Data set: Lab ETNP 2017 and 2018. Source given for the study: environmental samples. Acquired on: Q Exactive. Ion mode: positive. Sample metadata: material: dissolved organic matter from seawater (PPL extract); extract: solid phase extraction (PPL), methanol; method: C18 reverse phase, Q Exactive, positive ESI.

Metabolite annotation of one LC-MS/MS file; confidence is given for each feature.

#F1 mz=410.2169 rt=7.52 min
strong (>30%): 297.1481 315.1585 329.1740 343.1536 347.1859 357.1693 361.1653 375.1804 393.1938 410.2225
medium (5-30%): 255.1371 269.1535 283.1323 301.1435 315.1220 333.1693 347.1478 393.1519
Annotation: Ion C21H32NO7+, likely [M+NH4]+ of C21H28O7; structure open. Confidence 0.96.
Peak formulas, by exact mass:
- 375.1804: C21H27O6+ loss of H2O + NH3
- 361.1653: C20H25O6+ loss of CH7NO
- 357.1693: C21H25O5+ loss of 2 H2O + NH3
- 347.1859: C20H27O5+ loss of CH5NO2
- 347.1478: C19H23O6+ loss of C2H9NO
- 343.1536: C20H23O5+ loss of CH9NO2
- 333.1693: C19H25O5+ loss of C2H7NO2
- 329.1740: C20H25O4+ loss of CH7NO3
- 315.1585: C19H23O4+ loss of C2H9NO3
- 315.1220: C18H19O5+ loss of C3H13NO2
- 301.1435: C18H21O4+
- 297.1481: C19H21O3+
- 283.1323: C18H19O3+
- 269.1535: C18H21O2+

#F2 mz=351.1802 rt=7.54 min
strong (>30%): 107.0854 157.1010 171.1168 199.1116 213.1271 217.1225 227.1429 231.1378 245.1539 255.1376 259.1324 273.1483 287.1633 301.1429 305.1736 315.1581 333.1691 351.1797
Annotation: Composition C19H27O6+; not identified further. Confidence 1.00.
Peak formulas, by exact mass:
- 351.1797: C19H27O6+ precursor
- 333.1691: C19H25O5+ loss of H2O
- 315.1581: C19H23O4+ loss of 2 H2O
- 305.1736: C18H25O4+ loss of CH2O2
- 301.1429: C18H21O4+ loss of CH6O2
- 287.1633: C18H23O3+ loss of CH2O2 + H2O
- 273.1483: C17H21O3+ loss of C2H6O3
- 259.1324: C16H19O3+ loss of C3H8O3
- 255.1376: C17H19O2+ loss of C2H8O4
- 245.1539: C16H21O2+
- 231.1378: C15H19O2+
- 227.1429: C16H19O+
- 217.1225: C14H17O2+
- 213.1271: C15H17O+
- 199.1116: C14H15O+
- 171.1168: C13H15+
- 157.1010: C12H13+
- 107.0854: C8H11+

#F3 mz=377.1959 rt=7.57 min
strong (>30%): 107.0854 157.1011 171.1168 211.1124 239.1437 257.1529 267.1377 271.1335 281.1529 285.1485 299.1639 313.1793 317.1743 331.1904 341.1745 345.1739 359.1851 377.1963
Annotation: Ion C21H29O6+, likely [M+H]+ of C21H28O6; structure open. Confidence 0.84.
Peak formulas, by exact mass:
- 377.1963: C21H29O6+ precursor
- 359.1851: C21H27O5+ loss of H2O
- 341.1745: C21H25O4+ loss of 2 H2O
- 331.1904: C20H27O4+ loss of CH2O2
- 317.1743: C19H25O4+ loss of C2H4O2
- 313.1793: C20H25O3+ loss of CH2O2 + H2O
- 299.1639: C19H23O3+ loss of C2H6O3
- 285.1485: C18H21O3+ loss of C3H8O3
- 281.1529: C19H21O2+ loss of C2H8O4
- 271.1335: C17H19O3+
- 267.1377: C18H19O2+
- 257.1529: C17H21O2+
- 239.1437: C17H19O+
- 211.1124: C15H15O+
- 171.1168: C13H15+
- 157.1011: C12H13+
- 107.0854: C8H11+
